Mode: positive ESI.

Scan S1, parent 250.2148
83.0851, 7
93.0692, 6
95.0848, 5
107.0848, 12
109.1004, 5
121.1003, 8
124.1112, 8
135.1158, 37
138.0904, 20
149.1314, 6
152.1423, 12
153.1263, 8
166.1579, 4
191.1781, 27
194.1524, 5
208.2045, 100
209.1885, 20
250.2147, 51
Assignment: Composition C16H28NO+; not identified further. Confidence 0.99. tR 9.2 min.
Annotated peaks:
  83.0851: C6H11+
  93.0692: C7H9+
  95.0848: C7H11+
  107.0848: C8H11+
  109.1004: C8H13+
  121.1003: C9H13+
  124.1112: C8H14N+
  135.1158: C10H15+
  138.0904: C8H12NO+
  149.1314: C11H17+
  152.1423: C10H18N+ (C6H10O lost)
  153.1263: C10H17O+ (C6H11N lost)
  191.1781: C14H23+ (C2H5NO lost)
  194.1524: C12H20NO+ (C4H8 lost)
  208.2045: C14H26N+ (C2H2O lost)
  209.1885: C14H25O+ (C2H3N lost)
  250.2147: C16H28NO+ (precursor)

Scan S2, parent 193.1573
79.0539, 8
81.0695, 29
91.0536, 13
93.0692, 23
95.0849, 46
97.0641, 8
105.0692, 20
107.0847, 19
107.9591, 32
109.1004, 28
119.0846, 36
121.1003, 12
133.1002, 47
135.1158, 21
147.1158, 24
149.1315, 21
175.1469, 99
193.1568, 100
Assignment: Composition C13H21O+; not identified further. May be an in-source fragment. Confidence 1.00. tR 9.0 min.
Annotated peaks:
  79.0539: C6H7+
  81.0695: C6H9+
  91.0536: C7H7+
  93.0692: C7H9+
  95.0849: C7H11+ (C6H10O lost)
  97.0641: C6H9O+ (C7H12 lost)
  105.0692: C8H9+ (C5H12O lost)
  107.0847: C8H11+ (C5H10O lost)
  109.1004: C8H13+ (C5H8O lost)
  119.0846: C9H11+ (C4H10O lost)
  121.1003: C9H13+ (C4H8O lost)
  133.1002: C10H13+ (C3H8O lost)
  135.1158: C10H15+ (C3H6O lost)
  147.1158: C11H15+ (C2H6O lost)
  149.1315: C11H17+ (C2H4O lost)
  175.1469: C13H19+ (H2O lost)
  193.1568: C13H21O+ (precursor)

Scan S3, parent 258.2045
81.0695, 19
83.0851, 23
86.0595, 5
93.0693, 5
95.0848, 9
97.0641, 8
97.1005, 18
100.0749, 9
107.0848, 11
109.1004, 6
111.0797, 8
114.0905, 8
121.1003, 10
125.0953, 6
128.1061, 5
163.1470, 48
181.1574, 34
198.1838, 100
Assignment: Composition C14H28NO3+; not identified further. Confidence 1.00. tR 9.0 min.
Annotated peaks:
  81.0695: C6H9+
  83.0851: C6H11+
  86.0595: C4H8NO+
  93.0693: C7H9+
  95.0848: C7H11+
  97.0641: C6H9O+
  97.1005: C7H13+
  100.0749: C5H10NO+
  107.0848: C8H11+
  109.1004: C8H13+
  111.0797: C7H11O+
  114.0905: C6H12NO+
  121.1003: C9H13+
  125.0953: C8H13O+
  128.1061: C7H14NO+
  163.1470: C12H19+ (C2H9NO3 lost)
  181.1574: C12H21O+ (C2H7NO2 lost)
  198.1838: C12H24NO+ (C2H4O2 lost)

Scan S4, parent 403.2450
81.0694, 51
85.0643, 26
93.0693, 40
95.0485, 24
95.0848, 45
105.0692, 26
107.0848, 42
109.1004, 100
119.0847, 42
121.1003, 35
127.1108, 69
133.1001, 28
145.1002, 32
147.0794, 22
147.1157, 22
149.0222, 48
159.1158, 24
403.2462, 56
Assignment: C24H35O5+; most likely C24H34O5 as [M+H]+. No structure assigned. Confidence 0.85. tR 9.0 min.
Annotated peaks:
  81.0694: C6H9+
  85.0643: C5H9O+
  93.0693: C7H9+
  95.0485: C6H7O+
  95.0848: C7H11+
  105.0692: C8H9+
  107.0848: C8H11+
  109.1004: C8H13+
  119.0847: C9H11+
  121.1003: C9H13+
  127.1108: C8H15O+
  133.1001: C10H13+
  145.1002: C11H13+
  147.0794: C10H11O+
  147.1157: C11H15+
  149.0222: C8H5O3+
  159.1158: C12H15+
  403.2462: C24H35O5+ (precursor)
Structure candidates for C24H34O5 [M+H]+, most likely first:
  Gamabufotalin, CC12CCC(O)CC1CCC1C2C(O)CC2(C)C(c3ccc(=O)oc3)CCC12O 12%
  none of these 88%

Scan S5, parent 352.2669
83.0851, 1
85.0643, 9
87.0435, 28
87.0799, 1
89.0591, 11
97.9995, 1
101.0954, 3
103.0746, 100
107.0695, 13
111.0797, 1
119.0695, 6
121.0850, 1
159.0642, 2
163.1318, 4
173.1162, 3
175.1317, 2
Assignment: C17H38NO6+; most likely C17H34O6 as [M+NH4]+. No structure assigned. Confidence 0.74. tR 9.2 min.
Annotated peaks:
  85.0643: C5H9O+
  87.0435: C4H7O2+
  89.0591: C4H9O2+
  103.0746: C5H11O2+
  107.0695: C4H11O3+
  119.0695: C5H11O3+

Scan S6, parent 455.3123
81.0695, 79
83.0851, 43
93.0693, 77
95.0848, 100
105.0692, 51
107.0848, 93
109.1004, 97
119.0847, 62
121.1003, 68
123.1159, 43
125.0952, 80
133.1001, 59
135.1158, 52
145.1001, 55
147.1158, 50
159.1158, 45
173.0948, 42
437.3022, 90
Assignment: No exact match. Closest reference: enoxolone, CC1(C(=O)O)CCC2(C)CCC3(C)C(=CC(=O)C4C5(C)CCC(O)C(C)(C)C5CCC43C)C2C1 ([M+H-H2O]+ 453.3363), shifted by +1.9793 (+O -CH2). Ion formula C29H43O4+. The link is tentative. tR 9.0 min.
Annotated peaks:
  81.0695: C6H9+
  83.0851: C6H11+
  93.0693: C7H9+
  95.0848: C7H11+
  105.0692: C8H9+
  107.0848: C8H11+
  109.1004: C8H13+
  119.0847: C9H11+
  121.1003: C9H13+
  123.1159: C9H15+
  125.0952: C8H13O+
  133.1001: C10H13+
  135.1158: C10H15+
  145.1001: C11H13+
  147.1158: C11H15+
  159.1158: C12H15+
  173.0948: C12H13O+
  437.3022: C29H41O3+ (H2O lost)

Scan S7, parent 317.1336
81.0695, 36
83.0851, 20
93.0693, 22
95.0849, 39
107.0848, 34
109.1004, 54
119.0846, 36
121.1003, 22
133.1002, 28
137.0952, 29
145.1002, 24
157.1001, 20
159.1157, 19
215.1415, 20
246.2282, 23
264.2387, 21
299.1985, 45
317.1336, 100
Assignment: C16H22NaO5+; most likely C16H22O5 as [M+Na]+. No structure assigned. Confidence 0.92. tR 9.0 min.
Annotated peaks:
  81.0695: C6H9+
  83.0851: C6H11+
  93.0693: C7H9+
  95.0849: C7H11+
  107.0848: C8H11+
  109.1004: C8H13+
  119.0846: C9H11+
  121.1003: C9H13+
  133.1002: C10H13+
  137.0952: C9H13O+
  145.1002: C11H13+
  157.1001: C12H13+
  159.1157: C12H15+
  215.1415: C15H19O+
  317.1336: C16H22NaO5+ (precursor)

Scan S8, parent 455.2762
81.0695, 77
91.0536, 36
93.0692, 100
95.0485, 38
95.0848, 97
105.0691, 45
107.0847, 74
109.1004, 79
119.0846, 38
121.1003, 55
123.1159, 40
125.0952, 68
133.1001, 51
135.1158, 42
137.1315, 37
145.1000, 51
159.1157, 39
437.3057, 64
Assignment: Composition C28H39O5+; not identified further. Confidence 0.98. tR 9.0 min.
Annotated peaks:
  81.0695: C6H9+
  91.0536: C7H7+
  93.0692: C7H9+
  95.0485: C6H7O+
  95.0848: C7H11+
  105.0691: C8H9+
  107.0847: C8H11+
  109.1004: C8H13+
  119.0846: C9H11+
  121.1003: C9H13+
  123.1159: C9H15+
  125.0952: C8H13O+
  133.1001: C10H13+
  135.1158: C10H15+
  137.1315: C10H17+
  145.1000: C11H13+
  159.1157: C12H15+

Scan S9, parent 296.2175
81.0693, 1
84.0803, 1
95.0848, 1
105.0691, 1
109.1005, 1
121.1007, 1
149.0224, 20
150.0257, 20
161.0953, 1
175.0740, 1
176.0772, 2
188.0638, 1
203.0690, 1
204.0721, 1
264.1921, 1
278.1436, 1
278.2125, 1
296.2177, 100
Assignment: Unknown. tR 9.0 min.

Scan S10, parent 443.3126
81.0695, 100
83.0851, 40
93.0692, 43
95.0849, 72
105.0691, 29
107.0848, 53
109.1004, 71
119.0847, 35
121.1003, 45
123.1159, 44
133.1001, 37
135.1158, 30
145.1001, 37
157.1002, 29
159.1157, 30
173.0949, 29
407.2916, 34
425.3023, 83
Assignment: No confident match or formula. tR 9.1 min.

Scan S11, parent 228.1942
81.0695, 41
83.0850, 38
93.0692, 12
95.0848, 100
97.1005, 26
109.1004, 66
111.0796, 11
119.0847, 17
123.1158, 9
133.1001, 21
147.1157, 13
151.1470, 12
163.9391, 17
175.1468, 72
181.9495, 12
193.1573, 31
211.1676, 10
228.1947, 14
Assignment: Composition C13H26NO2+; not identified further. Confidence 1.00. tR 9.1 min.
Annotated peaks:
  81.0695: C6H9+
  83.0850: C6H11+
  93.0692: C7H9+
  95.0848: C7H11+
  97.1005: C7H13+
  109.1004: C8H13+
  111.0796: C7H11O+
  119.0847: C9H11+
  123.1158: C9H15+
  133.1001: C10H13+ (C3H13NO2 lost)
  147.1157: C11H15+ (C2H11NO2 lost)
  151.1470: C11H19+ (C2H7NO2 lost)
  175.1468: C13H19+ (2 H2O + NH3 lost)
  193.1573: C13H21O+ (H2O + NH3 lost)
  211.1676: C13H23O2+ (NH3 lost)
  228.1947: C13H26NO2+ (precursor)

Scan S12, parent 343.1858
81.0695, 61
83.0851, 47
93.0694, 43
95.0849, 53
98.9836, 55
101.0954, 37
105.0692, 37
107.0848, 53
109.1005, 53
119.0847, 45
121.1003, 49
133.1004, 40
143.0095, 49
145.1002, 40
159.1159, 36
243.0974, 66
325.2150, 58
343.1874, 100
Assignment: Composition C19H28NaO4+; not identified further. Another ion of the same compound would help confirm this. Confidence 0.95. tR 9.2 min.
Annotated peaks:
  81.0695: C6H9+
  83.0851: C6H11+
  93.0694: C7H9+
  95.0849: C7H11+
  101.0954: C6H13O+
  105.0692: C8H9+
  107.0848: C8H11+
  109.1005: C8H13+
  119.0847: C9H11+
  121.1003: C9H13+
  133.1004: C10H13+
  143.0095: C7H4NaO2+
  145.1002: C11H13+
  159.1159: C12H15+
  243.0974: C13H16NaO3+
  343.1874: C19H28NaO4+ (precursor)

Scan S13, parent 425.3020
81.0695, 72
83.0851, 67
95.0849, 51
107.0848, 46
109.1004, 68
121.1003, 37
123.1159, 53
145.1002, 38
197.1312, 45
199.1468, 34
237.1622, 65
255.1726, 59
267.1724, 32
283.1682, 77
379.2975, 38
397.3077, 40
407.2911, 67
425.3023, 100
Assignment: Composition C28H41O3+; not identified further. Confidence 1.00. tR 9.2 min.
Annotated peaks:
  81.0695: C6H9+
  83.0851: C6H11+
  95.0849: C7H11+
  107.0848: C8H11+
  109.1004: C8H13+
  121.1003: C9H13+
  123.1159: C9H15+
  145.1002: C11H13+
  197.1312: C15H17+
  199.1468: C15H19+
  237.1622: C18H21+
  255.1726: C18H23O+
  267.1724: C19H23O+
  283.1682: C19H23O2+
  379.2975: C27H39O+ (CH2O2 lost)
  397.3077: C27H41O2+ (CO lost)
  407.2911: C28H39O2+ (H2O lost)
  425.3023: C28H41O3+ (precursor)

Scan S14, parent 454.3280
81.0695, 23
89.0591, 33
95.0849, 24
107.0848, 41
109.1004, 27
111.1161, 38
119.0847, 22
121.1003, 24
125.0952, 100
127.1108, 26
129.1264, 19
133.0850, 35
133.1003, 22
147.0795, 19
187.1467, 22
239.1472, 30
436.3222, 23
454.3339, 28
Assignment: Composition C29H44NO3+; not identified further. Confidence 0.99. tR 9.1 min.
Annotated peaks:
  81.0695: C6H9+
  95.0849: C7H11+
  107.0848: C8H11+
  109.1004: C8H13+
  111.1161: C8H15+
  119.0847: C9H11+
  121.1003: C9H13+
  125.0952: C8H13O+
  127.1108: C8H15O+
  129.1264: C8H17O+
  133.1003: C10H13+
  147.0795: C10H11O+
  187.1467: C14H19+

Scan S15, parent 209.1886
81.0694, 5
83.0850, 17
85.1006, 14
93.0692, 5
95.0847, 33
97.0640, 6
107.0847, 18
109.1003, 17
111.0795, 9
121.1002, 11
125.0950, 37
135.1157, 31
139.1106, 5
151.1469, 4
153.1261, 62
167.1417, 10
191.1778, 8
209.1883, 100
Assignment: Composition C14H25O+; not identified further. Confidence 1.00. tR 9.1 min.
Annotated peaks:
  81.0694: C6H9+
  83.0850: C6H11+
  85.1006: C6H13+
  93.0692: C7H9+
  95.0847: C7H11+
  97.0640: C6H9O+
  107.0847: C8H11+
  109.1003: C8H13+
  111.0795: C7H11O+ (C7H14 lost)
  121.1002: C9H13+ (C5H12O lost)
  125.0950: C8H13O+ (C6H12 lost)
  135.1157: C10H15+ (C4H10O lost)
  139.1106: C9H15O+ (C5H10 lost)
  151.1469: C11H19+ (C3H6O lost)
  153.1261: C10H17O+ (C4H8 lost)
  167.1417: C11H19O+ (C3H6 lost)
  191.1778: C14H23+ (H2O lost)
  209.1883: C14H25O+ (precursor)
Structure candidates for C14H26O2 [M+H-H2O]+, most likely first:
  2,4,7,9-Tetramethyl-5-decyne-4,7-diol, CC(C)CC(C)(O)C#CC(C)(O)CC(C)C 30%
  none of these 70%

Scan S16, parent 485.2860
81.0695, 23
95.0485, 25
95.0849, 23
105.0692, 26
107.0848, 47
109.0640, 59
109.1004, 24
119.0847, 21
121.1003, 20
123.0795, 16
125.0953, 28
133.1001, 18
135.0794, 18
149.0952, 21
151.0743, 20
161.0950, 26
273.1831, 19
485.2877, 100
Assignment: Composition C29H41O6+; not identified further. Confidence 0.96. tR 9.2 min.
Annotated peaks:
  81.0695: C6H9+
  95.0485: C6H7O+
  95.0849: C7H11+
  105.0692: C8H9+
  107.0848: C8H11+
  109.0640: C7H9O+
  109.1004: C8H13+
  119.0847: C9H11+
  121.1003: C9H13+
  123.0795: C8H11O+
  125.0953: C8H13O+
  133.1001: C10H13+
  135.0794: C9H11O+
  149.0952: C10H13O+
  151.0743: C9H11O2+
  161.0950: C11H13O+
  273.1831: C18H25O2+
  485.2877: C29H41O6+ (precursor)

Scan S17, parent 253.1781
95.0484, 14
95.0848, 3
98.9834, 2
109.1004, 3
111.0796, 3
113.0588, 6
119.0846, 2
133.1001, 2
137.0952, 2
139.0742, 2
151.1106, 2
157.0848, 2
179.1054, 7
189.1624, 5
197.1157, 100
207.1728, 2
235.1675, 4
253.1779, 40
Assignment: C15H25O3+; most likely C15H24O3 as [M+H]+. No structure assigned. Confidence 0.96. tR 9.2 min.
Annotated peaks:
  95.0484: C6H7O+
  113.0588: C6H9O2+
  179.1054: C11H15O2+ (C4H10O lost)
  189.1624: C14H21+ (CH2O2 + H2O lost)
  197.1157: C11H17O3+ (C4H8 lost)
  253.1779: C15H25O3+ (precursor)

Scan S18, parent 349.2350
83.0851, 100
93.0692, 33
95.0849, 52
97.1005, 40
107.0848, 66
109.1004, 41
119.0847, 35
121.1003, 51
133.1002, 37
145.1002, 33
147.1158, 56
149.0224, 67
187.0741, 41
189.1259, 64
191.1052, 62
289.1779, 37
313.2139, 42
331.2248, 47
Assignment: Composition C21H33O4+; not identified further. Confidence 1.00. tR 9.1 min.
Annotated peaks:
  83.0851: C6H11+
  93.0692: C7H9+
  95.0849: C7H11+
  97.1005: C7H13+
  107.0848: C8H11+
  109.1004: C8H13+
  119.0847: C9H11+
  121.1003: C9H13+
  133.1002: C10H13+
  145.1002: C11H13+
  147.1158: C11H15+
  149.0224: C8H5O3+
  187.0741: C12H11O2+
  189.1259: C13H17O+
  191.1052: C12H15O2+
  289.1779: C18H25O3+ (C3H8O lost)
  313.2139: C21H29O2+ (2 H2O lost)
  331.2248: C21H31O3+ (H2O lost)

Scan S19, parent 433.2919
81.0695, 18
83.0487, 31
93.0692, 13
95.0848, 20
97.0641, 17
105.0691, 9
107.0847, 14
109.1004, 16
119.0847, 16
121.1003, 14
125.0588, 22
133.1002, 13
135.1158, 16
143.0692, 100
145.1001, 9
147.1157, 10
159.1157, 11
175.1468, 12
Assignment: Composition C26H41O5+; not identified further. Confidence 1.00. tR 9.1 min.
Annotated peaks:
  81.0695: C6H9+
  83.0487: C5H7O+
  93.0692: C7H9+
  95.0848: C7H11+
  97.0641: C6H9O+
  105.0691: C8H9+
  107.0847: C8H11+
  109.1004: C8H13+
  119.0847: C9H11+
  121.1003: C9H13+
  125.0588: C7H9O2+
  133.1002: C10H13+
  135.1158: C10H15+
  143.0692: C7H11O3+
  145.1001: C11H13+
  147.1157: C11H15+
  159.1157: C12H15+
  175.1468: C13H19+

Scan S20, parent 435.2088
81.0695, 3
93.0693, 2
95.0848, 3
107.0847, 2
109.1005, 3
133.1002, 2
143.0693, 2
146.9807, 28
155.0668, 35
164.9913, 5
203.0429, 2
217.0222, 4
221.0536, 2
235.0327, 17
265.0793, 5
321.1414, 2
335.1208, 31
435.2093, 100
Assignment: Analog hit: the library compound | CCCCOCCOP(=O)(OCCOCCCC)OCCOCCC(C)O | [M+Na]+ | delta -2.0157 | -H2. Formula C18H37O8P, [M+Na]+. The link is tentative. tR 9.2 min.
Annotated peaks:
  146.9807: C2H5NaO4P+
  155.0668: C6H12NaO3+
  164.9913: C2H7NaO5P+
  203.0429: C6H13NaO4P+
  217.0222: C6H11NaO5P+
  221.0536: C6H15NaO5P+
  235.0327: C6H13NaO6P+
  321.1414: C12H27NaO6P+
  335.1208: C12H25NaO7P+
  435.2093: C18H37NaO8P+ (precursor)

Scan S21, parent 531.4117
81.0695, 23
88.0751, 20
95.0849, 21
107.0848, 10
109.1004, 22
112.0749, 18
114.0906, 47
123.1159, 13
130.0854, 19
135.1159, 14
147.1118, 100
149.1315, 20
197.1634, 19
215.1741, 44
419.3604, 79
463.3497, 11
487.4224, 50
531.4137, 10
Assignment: Composition C32H55N2O4+; not identified further. Likely class: Prenol lipids. Confidence 0.95. tR 9.3 min.
Annotated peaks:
  81.0695: C6H9+
  88.0751: C4H10NO+
  95.0849: C7H11+
  107.0848: C8H11+
  109.1004: C8H13+
  112.0749: C6H10NO+
  114.0906: C6H12NO+
  123.1159: C9H15+
  130.0854: C6H12NO2+
  135.1159: C10H15+
  147.1118: C6H15N2O2+
  149.1315: C11H17+
  197.1634: C11H21N2O+
  215.1741: C11H23N2O2+
  419.3604: C26H47N2O2+
  463.3497: C27H47N2O4+ (C5H8 lost)
  487.4224: C31H55N2O2+ (CO2 lost)
  531.4137: C32H55N2O4+ (precursor)

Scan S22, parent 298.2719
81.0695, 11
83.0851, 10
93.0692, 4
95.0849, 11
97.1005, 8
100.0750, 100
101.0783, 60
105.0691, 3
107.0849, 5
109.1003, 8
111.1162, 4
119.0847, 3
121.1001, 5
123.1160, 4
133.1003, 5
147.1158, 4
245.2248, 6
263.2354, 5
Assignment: Composition C18H36NO2+; not identified further. Confidence 0.99. tR 9.1 min.
Annotated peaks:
  81.0695: C6H9+
  83.0851: C6H11+
  93.0692: C7H9+
  95.0849: C7H11+
  97.1005: C7H13+
  107.0849: C8H11+
  109.1003: C8H13+
  121.1001: C9H13+
  133.1003: C10H13+
  147.1158: C11H15+
  245.2248: C18H29+ (2 H2O + NH3 lost)
  263.2354: C18H31O+ (H2O + NH3 lost)

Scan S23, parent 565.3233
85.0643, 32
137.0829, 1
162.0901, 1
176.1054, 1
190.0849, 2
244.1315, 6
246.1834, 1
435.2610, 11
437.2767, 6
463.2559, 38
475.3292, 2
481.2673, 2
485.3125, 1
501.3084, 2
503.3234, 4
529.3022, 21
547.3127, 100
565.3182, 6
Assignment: Composition C33H45N2O6+; not identified further. Confidence 0.95. tR 9.2 min.
Annotated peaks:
  85.0643: C5H9O+
  244.1315: C15H18NO2+
  435.2610: C27H35N2O3+
  437.2767: C27H37N2O3+
  463.2559: C28H35N2O4+
  503.3234: C32H43N2O3+ (CH2O3 lost)
  529.3022: C33H41N2O4+ (2 H2O lost)
  547.3127: C33H43N2O5+ (H2O lost)
  565.3182: C33H45N2O6+ (precursor)

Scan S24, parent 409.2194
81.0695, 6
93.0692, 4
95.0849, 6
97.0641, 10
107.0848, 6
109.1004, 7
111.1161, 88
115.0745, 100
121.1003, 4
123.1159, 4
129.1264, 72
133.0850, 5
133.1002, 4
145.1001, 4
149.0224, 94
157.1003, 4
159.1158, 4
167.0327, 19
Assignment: C22H33O7+; most likely C22H32O7 as [M+H]+. No structure assigned. Confidence 0.96. tR 9.1 min.
Annotated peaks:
  81.0695: C6H9+
  95.0849: C7H11+
  97.0641: C6H9O+
  107.0848: C8H11+
  109.1004: C8H13+
  111.1161: C8H15+
  115.0745: C6H11O2+
  121.1003: C9H13+
  123.1159: C9H15+
  129.1264: C8H17O+
  133.0850: C6H13O3+
  149.0224: C8H5O3+
  167.0327: C8H7O4+

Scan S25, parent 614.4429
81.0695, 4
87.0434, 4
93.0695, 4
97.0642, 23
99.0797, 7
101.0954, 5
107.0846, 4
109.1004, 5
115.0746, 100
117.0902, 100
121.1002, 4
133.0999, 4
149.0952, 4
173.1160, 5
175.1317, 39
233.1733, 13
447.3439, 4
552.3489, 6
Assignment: C30H64NO11+; most likely C30H60O11 as [M+NH4]+. No structure assigned. Confidence 0.94. tR 9.0 min.
Annotated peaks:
  87.0434: C4H7O2+
  97.0642: C6H9O+
  99.0797: C6H11O+
  101.0954: C6H13O+
  107.0846: C8H11+
  109.1004: C8H13+
  115.0746: C6H11O2+
  117.0902: C6H13O2+
  133.0999: C10H13+
  173.1160: C9H17O3+
  175.1317: C9H19O3+
  233.1733: C12H25O4+
Structure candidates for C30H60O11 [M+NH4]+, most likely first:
  CC(O)COC(C)COC(C)COC(C)COC(C)COC(C)COC(C)COC(C)COC(C)COCC1CO1 (in silico) 14%
  CC(CO)OCC(C)OCC(C)OCC(C)OCC(C)OCC(C)OCC(C)OCC(C)OCC(C)OCC1CO1 (in silico) 3%
  none of these 83%

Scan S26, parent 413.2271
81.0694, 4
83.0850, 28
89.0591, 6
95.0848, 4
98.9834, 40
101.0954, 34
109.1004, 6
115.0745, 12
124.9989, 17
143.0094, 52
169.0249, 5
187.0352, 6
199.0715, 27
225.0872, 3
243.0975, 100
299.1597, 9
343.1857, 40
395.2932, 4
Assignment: C18H38O8P+; most likely C18H37O8P as [M+H]+. No structure assigned. Confidence 0.93. tR 9.1 min.
Annotated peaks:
  83.0850: C6H11+
  89.0591: C4H9O2+
  98.9834: H4O4P+
  101.0954: C6H13O+
  109.1004: C8H13+
  115.0745: C6H11O2+
  124.9989: C2H6O4P+
  143.0094: C2H8O5P+
  169.0249: C4H10O5P+
  187.0352: C4H12O6P+
  199.0715: C6H16O5P+
  243.0975: C8H20O6P+
  299.1597: C12H28O6P+
  343.1857: C14H32O7P+ (C4H6O lost)

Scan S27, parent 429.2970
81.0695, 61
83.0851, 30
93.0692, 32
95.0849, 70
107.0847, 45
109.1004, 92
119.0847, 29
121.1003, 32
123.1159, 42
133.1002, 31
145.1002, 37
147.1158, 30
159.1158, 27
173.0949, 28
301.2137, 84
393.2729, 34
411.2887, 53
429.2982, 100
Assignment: Composition C27H41O4+; not identified further. Confidence 1.00. tR 9.0 min.
Annotated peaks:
  81.0695: C6H9+
  83.0851: C6H11+
  93.0692: C7H9+
  95.0849: C7H11+
  107.0847: C8H11+
  109.1004: C8H13+
  119.0847: C9H11+
  121.1003: C9H13+
  123.1159: C9H15+
  133.1002: C10H13+
  145.1002: C11H13+
  147.1158: C11H15+
  159.1158: C12H15+
  173.0949: C12H13O+
  301.2137: C20H29O2+
  429.2982: C27H41O4+ (precursor)

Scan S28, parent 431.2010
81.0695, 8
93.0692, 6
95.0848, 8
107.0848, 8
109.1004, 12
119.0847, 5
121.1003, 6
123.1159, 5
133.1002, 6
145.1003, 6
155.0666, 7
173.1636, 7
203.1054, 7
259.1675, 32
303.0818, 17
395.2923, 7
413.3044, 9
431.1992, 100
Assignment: C22H32NaO7+; most likely C22H32O7 as [M+Na]+. No structure assigned. Confidence 0.99. tR 9.1 min.
Annotated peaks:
  81.0695: C6H9+
  93.0692: C7H9+
  95.0848: C7H11+
  107.0848: C8H11+
  109.1004: C8H13+
  119.0847: C9H11+
  121.1003: C9H13+
  123.1159: C9H15+
  133.1002: C10H13+
  145.1003: C11H13+
  155.0666: C6H12NaO3+
  203.1054: C13H15O2+
  259.1675: C17H23O2+
  303.0818: C14H16NaO6+
  431.1992: C22H32NaO7+ (precursor)

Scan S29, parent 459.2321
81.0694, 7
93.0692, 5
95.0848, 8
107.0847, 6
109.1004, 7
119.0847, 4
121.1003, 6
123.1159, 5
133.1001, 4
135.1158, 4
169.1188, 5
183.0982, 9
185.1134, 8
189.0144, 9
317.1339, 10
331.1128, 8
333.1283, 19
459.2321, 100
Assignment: C24H36NaO7+; most likely C24H36O7 as [M+Na]+. No structure assigned. Confidence 0.96. tR 9.0 min.
Annotated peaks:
  81.0694: C6H9+
  93.0692: C7H9+
  95.0848: C7H11+
  107.0847: C8H11+
  109.1004: C8H13+
  119.0847: C9H11+
  121.1003: C9H13+
  123.1159: C9H15+
  133.1001: C10H13+
  135.1158: C10H15+
  169.1188: C8H18NaO2+
  183.0982: C8H16NaO3+
  185.1134: C8H18NaO3+
  189.0144: C8H6NaO4+
  317.1339: C16H22NaO5+
  331.1128: C16H20NaO6+
  333.1283: C16H22NaO6+
  459.2321: C24H36NaO7+ (precursor)

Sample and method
Source given for the study: environmental samples
Instrument: Q Exactive
Preparation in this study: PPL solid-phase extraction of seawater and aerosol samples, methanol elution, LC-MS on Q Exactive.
Sample: extract: PPL solid-phase extraction, methanol elution; time: bloom 1
Study: IIN - MART2018 Sea Spray Aerosol
Repository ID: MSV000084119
